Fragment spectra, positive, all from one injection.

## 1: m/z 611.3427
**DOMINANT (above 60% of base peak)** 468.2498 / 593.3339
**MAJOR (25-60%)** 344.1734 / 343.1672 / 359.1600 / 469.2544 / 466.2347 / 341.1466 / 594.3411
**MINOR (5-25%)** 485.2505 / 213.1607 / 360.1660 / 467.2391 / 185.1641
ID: Likely formula C33H46N4O7 ([M+H]+, ion C33H47N4O7+). Class: Tetrapyrroles and derivatives. Confidence 0.93. Eluted at 4.5 min.
Ranked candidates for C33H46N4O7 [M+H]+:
  CCC1C(C=C2NC(Cc3[nH]c(CC4NC(=O)C(C(C)O)=C4C)c(C)c3CCC(=O)O)=C(CCC(=O)O)C2C)NC(=O)C1C: 0.06
  CC=C1C(O)NC(Cc2[nH]c(C=c3[nH]c(=C(O)C4NC(=O)C(C)C4CC)c(C)c3CCC(=O)O)c(CCC(=O)O)c2C)C1C: 0.06
  not listed: 0.88
Annotated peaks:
  m/z 594.3411 C33H46N4O6+•
  m/z 593.3339 C33H45N4O6+ (H2O lost)
  m/z 485.2505 C26H35N3O6+•
  m/z 468.2498 C26H34N3O5+ (C7H13NO2 lost)
  m/z 466.2347 C26H32N3O5+ (C7H15NO2 lost)
  m/z 359.1600 C19H23N2O5+
  m/z 343.1672 C19H23N2O4+
  m/z 341.1466 C14H21N4O6+
  m/z 213.1607 C11H21N2O2+
  m/z 185.1641 C10H21N2O+

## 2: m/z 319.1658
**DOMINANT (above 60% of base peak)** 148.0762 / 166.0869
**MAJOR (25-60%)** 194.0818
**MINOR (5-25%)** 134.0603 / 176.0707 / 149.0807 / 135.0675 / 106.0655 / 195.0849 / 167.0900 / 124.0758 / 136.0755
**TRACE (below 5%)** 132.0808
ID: Likely formula C17H22N2O4 ([M+H]+, ion C17H23N2O4+). Confidence 0.88. Eluted at 4.4 min.
Annotated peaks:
  m/z 194.0818 C10H12NO3+ (C7H11NO lost)
  m/z 176.0707 C10H10NO2+ (C7H13NO2 lost)
  m/z 166.0869 C9H12NO2+ (C8H11NO2 lost)
  m/z 148.0762 C9H10NO+ (C8H13NO3 lost)
  m/z 136.0755 C8H10NO+ (C9H13NO3 lost)
  m/z 134.0603 C8H8NO+ (C9H15NO3 lost)
  m/z 132.0808 C9H10N+ (C8H13NO4 lost)
  m/z 124.0758 C7H10NO+ (C10H13NO3 lost)
  m/z 106.0655 C7H8N+

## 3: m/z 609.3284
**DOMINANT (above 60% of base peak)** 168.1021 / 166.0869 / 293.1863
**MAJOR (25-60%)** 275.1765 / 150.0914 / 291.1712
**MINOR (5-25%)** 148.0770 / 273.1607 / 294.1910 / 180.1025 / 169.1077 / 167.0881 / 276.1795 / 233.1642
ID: Composition C33H45N4O7+; not identified further. Class: Tetrapyrroles and derivatives. Confidence 0.96. Eluted at 5.2 min.
Annotated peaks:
  m/z 293.1863 C16H25N2O3+
  m/z 291.1712 C16H23N2O3+
  m/z 275.1765 C16H23N2O2+
  m/z 273.1607 C16H21N2O2+
  m/z 233.1642 C14H21N2O+
  m/z 180.1025 C10H14NO2+
  m/z 168.1021 C9H14NO2+
  m/z 166.0869 C9H12NO2+
  m/z 150.0914 C9H12NO+
  m/z 148.0770 C9H10NO+

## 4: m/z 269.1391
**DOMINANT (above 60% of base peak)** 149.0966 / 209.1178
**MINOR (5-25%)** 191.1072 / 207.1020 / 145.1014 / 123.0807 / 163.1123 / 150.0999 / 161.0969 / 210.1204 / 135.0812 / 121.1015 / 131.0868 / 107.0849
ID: Composition C14H21O5+; not identified further. Confidence 1.00. Eluted at 5.2 min.
Annotated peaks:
  m/z 209.1178 C12H17O3+ (C2H4O2 lost)
  m/z 207.1020 C12H15O3+ (C2H6O2 lost)
  m/z 191.1072 C12H15O2+ (C2H6O3 lost)
  m/z 163.1123 C11H15O+ (C3H6O4 lost)
  m/z 161.0969 C11H13O+ (C3H8O4 lost)
  m/z 149.0966 C10H13O+ (C4H8O4 lost)
  m/z 145.1014 C11H13+ (C3H8O5 lost)
  m/z 135.0812 C9H11O+ (C5H10O4 lost)
  m/z 131.0868 C10H11+ (C4H10O5 lost)
  m/z 123.0807 C8H11O+ (C6H10O4 lost)
  m/z 121.1015 C9H13+ (C5H8O5 lost)
  m/z 107.0849 C8H11+ (C6H10O5 lost)

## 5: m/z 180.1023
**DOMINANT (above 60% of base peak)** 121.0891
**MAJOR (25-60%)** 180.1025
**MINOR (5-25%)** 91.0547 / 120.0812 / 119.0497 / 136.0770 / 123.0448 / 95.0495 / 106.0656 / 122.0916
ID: Likely formula C10H13NO2 ([M+H]+, ion C10H14NO2+). Class: Pyridines and derivatives. Confidence 0.96. Eluted at 0.7 min.
Annotated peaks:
  m/z 180.1025 C10H14NO2+ (precursor)
  m/z 136.0770 C8H10NO+ (C2H4O lost)
  m/z 123.0448 C7H7O2+ (C3H7N lost)
  m/z 121.0891 C8H11N+•
  m/z 120.0812 C8H10N+ (C2H4O2 lost)
  m/z 119.0497 C8H7O+ (C2H7NO lost)
  m/z 106.0656 C7H8N+ (C3H6O2 lost)
  m/z 95.0495 C6H7O+ (C4H7NO lost)
  m/z 91.0547 C7H7+ (C3H7NO2 lost)

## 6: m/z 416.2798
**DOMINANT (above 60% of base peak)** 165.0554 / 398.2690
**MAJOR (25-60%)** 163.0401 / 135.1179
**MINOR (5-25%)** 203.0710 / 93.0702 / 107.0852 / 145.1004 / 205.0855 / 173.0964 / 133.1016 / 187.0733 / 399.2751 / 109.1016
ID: Composition C25H38NO4+; not identified further. Confidence 0.93. Eluted at 4.9 min.
Annotated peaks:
  m/z 398.2690 C25H36NO3+ (H2O lost)
  m/z 205.0855 C12H13O3+
  m/z 203.0710 C12H11O3+
  m/z 173.0964 C12H13O+
  m/z 165.0554 C9H9O3+
  m/z 163.0401 C9H7O3+
  m/z 135.1179 C10H15+
  m/z 133.1016 C10H13+
  m/z 109.1016 C8H13+
  m/z 107.0852 C8H11+
  m/z 93.0702 C7H9+

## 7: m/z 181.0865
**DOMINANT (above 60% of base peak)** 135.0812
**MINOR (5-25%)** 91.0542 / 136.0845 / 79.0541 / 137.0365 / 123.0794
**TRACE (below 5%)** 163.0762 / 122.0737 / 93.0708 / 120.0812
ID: Composition C10H13O3+; not identified further. Confidence 1.00. Eluted at 4.7 min.
Annotated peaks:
  m/z 163.0762 C10H11O2+ (H2O lost)
  m/z 135.0812 C9H11O+ (CH2O2 lost)
  m/z 93.0708 C7H9+ (C3H4O3 lost)
  m/z 91.0542 C7H7+ (C3H6O3 lost)
  m/z 79.0541 C6H7+ (C4H6O3 lost)

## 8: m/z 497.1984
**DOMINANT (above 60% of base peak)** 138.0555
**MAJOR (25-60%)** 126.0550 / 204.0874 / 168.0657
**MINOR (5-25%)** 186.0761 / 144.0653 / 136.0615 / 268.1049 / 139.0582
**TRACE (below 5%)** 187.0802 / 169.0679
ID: (NAG)(NAM)-None, C19H32N2O13, [M+H]+, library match (level 2). SMILES CC(=O)NC1C(OC2C(CO)OC(O)C(NC(C)=O)C2OC(C)C(=O)O)OC(CO)C(O)C1O Isomers are not excluded. Belongs to Organic oxygen compounds / Organooxygen compounds. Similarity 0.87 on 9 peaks. Eluted at 0.8 min.
Annotated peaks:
  m/z 204.0874 C8H14NO5+ HexNAc oxonium
  m/z 186.0761 C8H12NO4+
  m/z 168.0657 C8H10NO3+
  m/z 144.0653 C6H10NO3+
  m/z 138.0555 C7H8NO2+
  m/z 126.0550 C6H8NO2+

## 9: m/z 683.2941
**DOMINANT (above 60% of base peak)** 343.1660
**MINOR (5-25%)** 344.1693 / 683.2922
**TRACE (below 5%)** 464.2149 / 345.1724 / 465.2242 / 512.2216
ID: Unassigned. Eluted at 4.9 min.

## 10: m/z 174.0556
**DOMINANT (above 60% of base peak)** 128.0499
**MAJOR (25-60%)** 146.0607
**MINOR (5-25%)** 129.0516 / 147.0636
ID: Composition C10H8NO2+; not identified further. Confidence 1.00. Eluted at 3.0 min.
Ranked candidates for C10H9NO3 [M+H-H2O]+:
  (2-oxo-2,3-dihydro-1H-indol-3-yl)acetic acid, O=C(O)CC1C(O)=Nc2ccccc21: 0.30
  not listed: 0.70
Annotated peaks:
  m/z 146.0607 C9H8NO+ (CO lost)
  m/z 128.0499 C9H6N+ (CH2O2 lost)

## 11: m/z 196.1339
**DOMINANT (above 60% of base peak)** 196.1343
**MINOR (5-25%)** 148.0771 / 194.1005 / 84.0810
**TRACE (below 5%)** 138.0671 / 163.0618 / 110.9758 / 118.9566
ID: Composition C11H18NO2+; not identified further. Confidence 0.94. Eluted at 0.8 min.
Annotated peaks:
  m/z 196.1343 C11H18NO2+ (precursor)
  m/z 148.0771 C9H10NO+ (C2H8O lost)
  m/z 138.0671 C8H10O2+•
  m/z 84.0810 C5H10N+ (C6H8O2 lost)

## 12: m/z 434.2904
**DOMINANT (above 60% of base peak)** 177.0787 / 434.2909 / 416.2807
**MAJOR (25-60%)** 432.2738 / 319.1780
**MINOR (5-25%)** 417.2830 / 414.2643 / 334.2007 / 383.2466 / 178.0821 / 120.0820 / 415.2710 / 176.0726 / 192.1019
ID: Ion formula probably C25H40NO5+. Confidence 0.73. Eluted at 4.1 min.
Annotated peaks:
  m/z 434.2909 C25H40NO5+ (precursor)
  m/z 416.2807 C25H38NO4+ (H2O lost)
  m/z 383.2466 C24H33NO3+•
  m/z 334.2007 C19H28NO4+ (C6H12O lost)
  m/z 319.1780 C18H25NO4+•
  m/z 192.1019 C11H14NO2+
  m/z 177.0787 C10H11NO2+•
  m/z 120.0820 C8H10N+

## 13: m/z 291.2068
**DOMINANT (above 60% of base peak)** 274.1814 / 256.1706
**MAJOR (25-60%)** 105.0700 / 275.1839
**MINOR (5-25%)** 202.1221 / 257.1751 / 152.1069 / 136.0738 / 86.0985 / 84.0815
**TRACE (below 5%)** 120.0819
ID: C17H27N2O2+ fits the precursor and fragments; [M+H]+ of C17H26N2O2. Structure not assigned. Eluted at 2.9 min.
Annotated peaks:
  m/z 274.1814 C17H24NO2+ (NH3 lost)
  m/z 256.1706 C17H22NO+ (H2O + NH3 lost)
  m/z 202.1221 C13H16NO+ (C4H11NO lost)
  m/z 152.1069 C9H14NO+ (C8H13NO lost)
  m/z 120.0819 C8H10N+ (C9H17NO2 lost)
  m/z 105.0700 C8H9+ (C9H18N2O2 lost)
  m/z 84.0815 C5H10N+

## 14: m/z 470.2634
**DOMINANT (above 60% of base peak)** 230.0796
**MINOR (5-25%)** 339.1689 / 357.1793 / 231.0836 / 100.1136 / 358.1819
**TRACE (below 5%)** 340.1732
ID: Likely formula C24H37N3O5 ([M+Na]+, ion C24H37N3NaO5+). Class: Carboxylic acids and derivatives. Confidence 0.91. Eluted at 5.4 min.
Annotated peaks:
  m/z 357.1793 C18H26N2NaO4+ (C6H11NO lost)
  m/z 339.1689 C18H24N2NaO3+ (C6H13NO2 lost)
  m/z 230.0796 C11H13NNaO3+

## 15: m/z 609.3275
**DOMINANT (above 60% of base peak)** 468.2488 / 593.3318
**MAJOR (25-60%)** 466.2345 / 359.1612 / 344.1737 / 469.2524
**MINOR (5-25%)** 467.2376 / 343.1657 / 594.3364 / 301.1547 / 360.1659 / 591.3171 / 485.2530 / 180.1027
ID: Likely formula C33H44N4O7 ([M+H]+, ion C33H45N4O7+). Class: Tetrapyrroles and derivatives. Confidence 0.94. Eluted at 4.4 min.
Ranked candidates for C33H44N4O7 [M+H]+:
  C=CC1=C(C)C(Cc2[nH]c(Cc3[nH]c(CC4NC(=O)C(C)C4CCO)c(C)c3CCC(=O)O)c(CCC(=O)O)c2C)NC1=O: 0.15
  C=CC1=C(C)C(C(O)C2NC(=Cc3[nH]c(CC4NC(=O)C(C)C4CC)c(C)c3CCC(=O)O)C(CCC(=O)O)=C2C)NC1=O (in silico): 0.03
  not listed: 0.82
Annotated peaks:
  m/z 591.3171 C33H43N4O6+ (H2O lost)
  m/z 485.2530 C28H37O7+ (C5H8N4 lost)
  m/z 468.2488 C26H34N3O5+ (C7H11NO2 lost)
  m/z 466.2345 C26H32N3O5+ (C7H13NO2 lost)
  m/z 359.1612 C19H23N2O5+
  m/z 344.1737 C19H24N2O4+•
  m/z 343.1657 C19H23N2O4+
  m/z 301.1547 C17H21N2O3+
  m/z 180.1027 C10H14NO2+

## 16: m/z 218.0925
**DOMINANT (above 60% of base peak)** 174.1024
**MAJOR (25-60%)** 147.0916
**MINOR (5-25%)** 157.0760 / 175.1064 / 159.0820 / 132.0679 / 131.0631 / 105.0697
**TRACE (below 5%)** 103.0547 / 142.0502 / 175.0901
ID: Likely formula C11H11N3O2 ([M+H]+, ion C11H12N3O2+). Confidence 0.75. Eluted at 3.7 min.
Annotated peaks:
  m/z 174.1024 C10H12N3+ (CO2 lost)
  m/z 157.0760 C10H9N2+ (CH3NO2 lost)
  m/z 147.0916 C9H11N2+ (C2HNO2 lost)
  m/z 105.0697 C8H9+ (C3H3N3O2 lost)
  m/z 103.0547 C8H7+ (C3H5N3O2 lost)

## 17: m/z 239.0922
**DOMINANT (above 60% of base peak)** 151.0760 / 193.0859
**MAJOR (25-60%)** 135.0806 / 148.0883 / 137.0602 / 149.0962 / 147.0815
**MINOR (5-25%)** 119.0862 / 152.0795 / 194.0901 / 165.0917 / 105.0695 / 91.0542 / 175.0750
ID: Likely formula C12H14O5 ([M+H]+, ion C12H15O5+). Confidence 0.76. Eluted at 3.4 min.
Annotated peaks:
  m/z 193.0859 C11H13O3+ (CH2O2 lost)
  m/z 175.0750 C11H11O2+ (CH2O2 + H2O lost)
  m/z 165.0917 C10H13O2+ (C2H2O3 lost)
  m/z 151.0760 C9H11O2+ (C3H4O3 lost)
  m/z 149.0962 C10H13O+ (C2H2O4 lost)
  m/z 148.0883 C10H12O+•
  m/z 147.0815 C10H11O+ (C2H4O4 lost)
  m/z 137.0602 C8H9O2+ (C4H6O3 lost)
  m/z 135.0806 C9H11O+ (C3H4O4 lost)
  m/z 119.0862 C9H11+ (C3H4O5 lost)
  m/z 105.0695 C8H9+ (C4H6O5 lost)
  m/z 91.0542 C7H7+ (C5H8O5 lost)

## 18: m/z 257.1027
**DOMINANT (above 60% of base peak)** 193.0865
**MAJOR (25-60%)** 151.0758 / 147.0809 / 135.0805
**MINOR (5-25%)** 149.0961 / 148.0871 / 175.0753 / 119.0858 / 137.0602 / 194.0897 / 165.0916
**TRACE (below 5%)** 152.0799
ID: Likely formula C12H16O6 ([M+H]+, ion C12H17O6+). Confidence 0.93. Eluted at 3.4 min.
Ranked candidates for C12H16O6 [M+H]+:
  Paralactonic acid D, CC1C=C(CCC(=O)O)C(=O)OC1CCC(=O)O: 0.07
  CC1(C)CC(=O)C(C(CC(=O)O)C(=O)O)=C(O)C1: 0.04
  not listed: 0.89
Annotated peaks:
  m/z 193.0865 C11H13O3+ (CH2O2 + H2O lost)
  m/z 175.0753 C11H11O2+ (CH6O4 lost)
  m/z 165.0916 C10H13O2+ (C2H4O4 lost)
  m/z 151.0758 C9H11O2+ (C3H6O4 lost)
  m/z 149.0961 C10H13O+ (C2H4O5 lost)
  m/z 147.0809 C10H11O+ (C2H6O5 lost)
  m/z 137.0602 C8H9O2+ (C4H8O4 lost)
  m/z 135.0805 C9H11O+ (C3H6O5 lost)
  m/z 119.0858 C9H11+ (C3H6O6 lost)

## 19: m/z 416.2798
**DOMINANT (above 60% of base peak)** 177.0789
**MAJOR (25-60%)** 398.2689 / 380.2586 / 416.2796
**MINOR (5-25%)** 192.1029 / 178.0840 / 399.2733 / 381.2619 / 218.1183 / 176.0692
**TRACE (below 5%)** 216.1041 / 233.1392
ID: Composition C25H38NO4+; not identified further. Confidence 0.99. Eluted at 4.4 min.
Annotated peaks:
  m/z 416.2796 C25H38NO4+ (precursor)
  m/z 398.2689 C25H36NO3+ (H2O lost)
  m/z 380.2586 C25H34NO2+ (2 H2O lost)
  m/z 218.1183 C13H16NO2+ (C12H22O2 lost)
  m/z 192.1029 C11H14NO2+
  m/z 177.0789 C10H11NO2+•

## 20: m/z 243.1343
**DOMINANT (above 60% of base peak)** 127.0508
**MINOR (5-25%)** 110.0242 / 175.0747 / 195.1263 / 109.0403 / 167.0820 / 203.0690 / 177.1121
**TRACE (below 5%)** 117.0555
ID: Likely formula C11H18N2O4 ([M+H]+, ion C11H19N2O4+). Confidence 0.90. Eluted at 1.4 min.
Annotated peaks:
  m/z 177.1121 C8H17O4+ (C3H2N2 lost)
  m/z 167.0820 C8H11N2O2+ (C3H8O2 lost)
  m/z 127.0508 C5H7N2O2+ (C6H12O2 lost)
  m/z 117.0555 C5H9O3+ (C6H10N2O lost)
  m/z 110.0242 C5H4NO2+ (C6H15NO2 lost)
  m/z 109.0403 C5H5N2O+ (C6H14O3 lost)

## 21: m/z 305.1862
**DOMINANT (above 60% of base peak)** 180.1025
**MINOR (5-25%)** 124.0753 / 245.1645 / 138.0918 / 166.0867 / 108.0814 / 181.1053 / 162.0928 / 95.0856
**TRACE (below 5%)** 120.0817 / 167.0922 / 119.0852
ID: Composition C17H25N2O3+; not identified further. Confidence 0.98. Eluted at 4.4 min.
Annotated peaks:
  m/z 245.1645 C15H21N2O+ (C2H4O2 lost)
  m/z 180.1025 C10H14NO2+ (C7H11NO lost)
  m/z 166.0867 C9H12NO2+ (C8H13NO lost)
  m/z 162.0928 C10H12NO+ (C7H13NO2 lost)
  m/z 138.0918 C8H12NO+ (C9H13NO2 lost)
  m/z 124.0753 C7H10NO+ (C10H15NO2 lost)
  m/z 120.0817 C8H10N+ (C9H15NO3 lost)
  m/z 119.0852 C9H11+ (C8H14N2O3 lost)
  m/z 108.0814 C7H10N+ (C10H15NO3 lost)
  m/z 95.0856 C7H11+

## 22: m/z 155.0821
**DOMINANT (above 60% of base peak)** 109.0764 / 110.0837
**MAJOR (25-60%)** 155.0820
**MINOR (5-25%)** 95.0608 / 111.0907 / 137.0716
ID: Composition C7H11N2O2+; not identified further. Confidence 1.00. Eluted at 0.5 min.
Ranked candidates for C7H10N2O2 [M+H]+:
  2-(3,5-dimethylimidazol-4-yl)acetic acid, Cc1ncn(C)c1CC(=O)O: 0.09
  2-(2,3-dimethylimidazol-4-yl)acetic acid, Cc1ncc(CC(=O)O)n1C: 0.03
  not listed: 0.88
Annotated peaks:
  m/z 155.0820 C7H11N2O2+ (precursor)
  m/z 137.0716 C7H9N2O+ (H2O lost)
  m/z 109.0764 C6H9N2+ (CH2O2 lost)
  m/z 95.0608 C5H7N2+ (C2H4O2 lost)

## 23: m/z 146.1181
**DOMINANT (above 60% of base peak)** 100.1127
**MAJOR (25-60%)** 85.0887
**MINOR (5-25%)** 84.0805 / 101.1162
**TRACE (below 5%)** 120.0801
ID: Composition C7H16NO2+; not identified further. Confidence 1.00. Eluted at 0.7 min.
Annotated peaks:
  m/z 100.1127 C6H14N+ (CH2O2 lost)
  m/z 84.0805 C5H10N+ (C2H6O2 lost)

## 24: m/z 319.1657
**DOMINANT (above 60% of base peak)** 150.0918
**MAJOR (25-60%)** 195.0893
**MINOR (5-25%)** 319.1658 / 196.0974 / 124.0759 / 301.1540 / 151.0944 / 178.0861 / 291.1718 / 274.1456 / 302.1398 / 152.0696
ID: Composition C17H23N2O4+; not identified further. Confidence 0.93. Eluted at 4.1 min.
Annotated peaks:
  m/z 319.1658 C17H23N2O4+ (precursor)
  m/z 302.1398 C17H20NO4+ (NH3 lost)
  m/z 301.1540 C17H21N2O3+ (H2O lost)
  m/z 291.1718 C16H23N2O3+ (CO lost)
  m/z 274.1456 C16H20NO3+ (CH3NO lost)
  m/z 196.0974 C10H14NO3+ (C7H9NO lost)
  m/z 195.0893 C10H13NO3+•
  m/z 178.0861 C10H12NO2+ (C7H11NO2 lost)
  m/z 150.0918 C9H12NO+ (C8H11NO3 lost)
  m/z 124.0759 C7H10NO+ (C10H13NO3 lost)

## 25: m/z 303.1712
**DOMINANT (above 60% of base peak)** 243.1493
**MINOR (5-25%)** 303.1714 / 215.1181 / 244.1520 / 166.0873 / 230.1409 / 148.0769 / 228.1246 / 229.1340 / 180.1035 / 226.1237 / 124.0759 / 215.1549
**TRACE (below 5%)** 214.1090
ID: Composition C17H23N2O3+; not identified further. Confidence 1.00. Eluted at 5.4 min.
Annotated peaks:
  m/z 303.1714 C17H23N2O3+ (precursor)
  m/z 243.1493 C15H19N2O+ (C2H4O2 lost)
  m/z 230.1409 C14H18N2O+•
  m/z 229.1340 C14H17N2O+ (C3H6O2 lost)
  m/z 226.1237 C15H16NO+ (C2H7NO2 lost)
  m/z 215.1549 C14H19N2+ (C3H4O3 lost)
  m/z 215.1181 C13H15N2O+ (C4H8O2 lost)
  m/z 180.1035 C10H14NO2+ (C7H9NO lost)
  m/z 166.0873 C9H12NO2+ (C8H11NO lost)
  m/z 148.0769 C9H10NO+ (C8H13NO2 lost)
  m/z 124.0759 C7H10NO+ (C10H13NO2 lost)

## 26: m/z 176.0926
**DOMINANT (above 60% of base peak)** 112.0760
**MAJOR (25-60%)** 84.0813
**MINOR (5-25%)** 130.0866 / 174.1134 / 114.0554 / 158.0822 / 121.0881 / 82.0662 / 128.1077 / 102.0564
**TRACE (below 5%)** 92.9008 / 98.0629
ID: Likely formula C7H13NO4 ([M+H]+, ion C7H14NO4+). Class: Carboxylic acids and derivatives. Confidence 0.90. Eluted at 0.5 min.
Ranked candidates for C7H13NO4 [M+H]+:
  2-(ethylamino)pentanedioic acid, CCNC(CCC(=O)O)C(=O)O: 0.50
  not listed: 0.50
Annotated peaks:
  m/z 158.0822 C7H12NO3+ (H2O lost)
  m/z 130.0866 C6H12NO2+ (CH2O2 lost)
  m/z 114.0554 C5H8NO2+ (C2H6O2 lost)
  m/z 112.0760 C6H10NO+ (CH2O2 + H2O lost)
  m/z 84.0813 C5H10N+ (C2H4O4 lost)
  m/z 82.0662 C5H8N+ (C2H6O4 lost)

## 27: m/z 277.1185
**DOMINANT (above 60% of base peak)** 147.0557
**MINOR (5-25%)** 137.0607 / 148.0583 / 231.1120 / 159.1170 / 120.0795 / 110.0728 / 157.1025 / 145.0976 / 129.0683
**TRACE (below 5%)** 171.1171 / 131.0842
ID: Ion formula probably C14H17N2O4+. Confidence 0.70. Eluted at 4.0 min.
Annotated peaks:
  m/z 231.1120 C13H15N2O2+ (CH2O2 lost)
  m/z 171.1171 C13H15+ (CH2N2O4 lost)
  m/z 159.1170 C12H15+ (C2H2N2O4 lost)
  m/z 157.1025 C12H13+ (C2H4N2O4 lost)
  m/z 147.0557 C8H7N2O+ (C6H10O3 lost)
  m/z 145.0976 C6H13N2O2+ (C8H4O2 lost)
  m/z 137.0607 C8H9O2+ (C6H8N2O2 lost)

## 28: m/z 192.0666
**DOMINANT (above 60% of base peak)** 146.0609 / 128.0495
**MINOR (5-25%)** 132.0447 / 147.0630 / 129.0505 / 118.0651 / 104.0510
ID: Level 2: (2-oxo-2,3-dihydro-1H-indol-3-yl)acetic acid | C10H9NO3 | [M+H]+ | O=C(O)CC1C(=O)Nc2ccccc21 The spectrum does not separate it from 2-oxo-1,2,3,4-tetrahydroquinoline-4-carboxylic acid (O=C1CC(C(=O)O)c2ccccc2N1). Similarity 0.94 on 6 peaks. Eluted at 3.6 min.
Annotated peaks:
  m/z 146.0609 C9H8NO+ (CH2O2 lost)
  m/z 132.0447 C8H6NO+ (C2H4O2 lost)
  m/z 128.0495 C9H6N+ (CH2O2 + H2O lost)
  m/z 118.0651 C8H8N+ (C2H2O3 lost)

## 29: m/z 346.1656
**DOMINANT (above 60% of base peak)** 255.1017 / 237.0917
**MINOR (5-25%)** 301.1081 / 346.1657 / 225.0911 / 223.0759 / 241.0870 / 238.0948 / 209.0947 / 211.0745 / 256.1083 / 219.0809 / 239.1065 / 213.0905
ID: Composition C19H24NO5+; not identified further. Confidence 0.94. Eluted at 3.1 min.
Annotated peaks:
  m/z 346.1657 C19H24NO5+ (precursor)
  m/z 301.1081 C17H17O5+ (C2H7N lost)
  m/z 255.1017 C16H15O3+ (C3H9NO2 lost)
  m/z 241.0870 C15H13O3+ (C4H11NO2 lost)
  m/z 239.1065 C16H15O2+ (C3H9NO3 lost)
  m/z 237.0917 C16H13O2+ (C3H11NO3 lost)
  m/z 225.0911 C15H13O2+ (C4H11NO3 lost)
  m/z 219.0809 C16H11O+ (C3H13NO4 lost)
  m/z 213.0905 C14H13O2+ (C5H11NO3 lost)
  m/z 211.0745 C14H11O2+ (C5H13NO3 lost)

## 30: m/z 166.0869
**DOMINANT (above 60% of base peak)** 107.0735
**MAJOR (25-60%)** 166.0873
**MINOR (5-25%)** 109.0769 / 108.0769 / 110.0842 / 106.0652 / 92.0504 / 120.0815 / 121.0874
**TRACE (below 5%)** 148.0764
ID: Likely formula C9H11NO2 ([M+H]+, ion C9H12NO2+). Class: Pyridines and derivatives. Confidence 0.95. Eluted at 0.5 min.
Annotated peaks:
  m/z 166.0873 C9H12NO2+ (precursor)
  m/z 148.0764 C9H10NO+ (H2O lost)
  m/z 120.0815 C8H10N+ (CH2O2 lost)
  m/z 107.0735 C7H9N+•
  m/z 106.0652 C7H8N+ (C2H4O2 lost)
  m/z 92.0504 C6H6N+ (C3H6O2 lost)

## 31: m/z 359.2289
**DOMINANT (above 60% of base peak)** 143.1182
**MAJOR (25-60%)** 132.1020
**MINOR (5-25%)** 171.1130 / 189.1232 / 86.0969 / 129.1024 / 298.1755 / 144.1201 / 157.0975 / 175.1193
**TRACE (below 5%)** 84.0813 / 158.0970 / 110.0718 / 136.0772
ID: Likely formula C16H30N4O5 ([M+H]+, ion C16H31N4O5+). Class: Polypeptides. Confidence 0.94. Eluted at 3.4 min.
Annotated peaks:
  m/z 298.1755 C14H24N3O4+ (C2H7NO lost)
  m/z 189.1232 C8H17N2O3+ (C8H14N2O2 lost)
  m/z 175.1193 C6H15N4O2+ (C10H16O3 lost)
  m/z 171.1130 C8H15N2O2+ (C8H16N2O3 lost)
  m/z 158.0970 C11H12N+
  m/z 157.0975 C7H13N2O2+
  m/z 143.1182 C7H15N2O+
  m/z 132.1020 C6H14NO2+
  m/z 129.1024 C6H13N2O+
  m/z 110.0718 C5H8N3+
  m/z 86.0969 C5H12N+
  m/z 84.0813 C5H10N+

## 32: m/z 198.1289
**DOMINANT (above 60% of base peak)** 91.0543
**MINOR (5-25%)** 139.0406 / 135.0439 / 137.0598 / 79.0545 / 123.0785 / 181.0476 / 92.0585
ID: Composition C14H16N+; not identified further. Confidence 0.96. Eluted at 3.9 min.
Annotated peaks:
  m/z 91.0543 C7H7+ (C7H9N lost)
  m/z 79.0545 C6H7+ (C8H9N lost)

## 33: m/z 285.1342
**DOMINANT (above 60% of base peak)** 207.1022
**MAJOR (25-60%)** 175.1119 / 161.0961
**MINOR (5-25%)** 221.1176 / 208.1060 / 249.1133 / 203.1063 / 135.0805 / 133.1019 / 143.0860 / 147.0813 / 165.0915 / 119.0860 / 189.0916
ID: Likely formula C14H20O6 ([M+H]+, ion C14H21O6+). Confidence 0.96. Eluted at 4.0 min.
Annotated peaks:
  m/z 249.1133 C14H17O4+ (2 H2O lost)
  m/z 221.1176 C13H17O3+ (CH2O2 + H2O lost)
  m/z 207.1022 C12H15O3+ (C2H6O3 lost)
  m/z 203.1063 C13H15O2+ (CH6O4 lost)
  m/z 189.0916 C12H13O2+ (C2H8O4 lost)
  m/z 175.1119 C12H15O+ (C2H6O5 lost)
  m/z 165.0915 C10H13O2+ (C4H8O4 lost)
  m/z 161.0961 C11H13O+ (C3H8O5 lost)
  m/z 147.0813 C10H11O+ (C4H10O5 lost)
  m/z 143.0860 C11H11+ (C3H10O6 lost)
  m/z 135.0805 C9H11O+ (C5H10O5 lost)
  m/z 133.1019 C10H13+ (C4H8O6 lost)
  m/z 119.0860 C9H11+ (C5H10O6 lost)

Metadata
Organism: Kyphosus
Acquired on: maXis
Extract: 50% MeOH/H2O
Method: polar C18, ESI positive, DDA, maXis HD
Gut section: hindgut 2
Material: gut digesta
Data set: Fishgut Samples from Kona June 2019
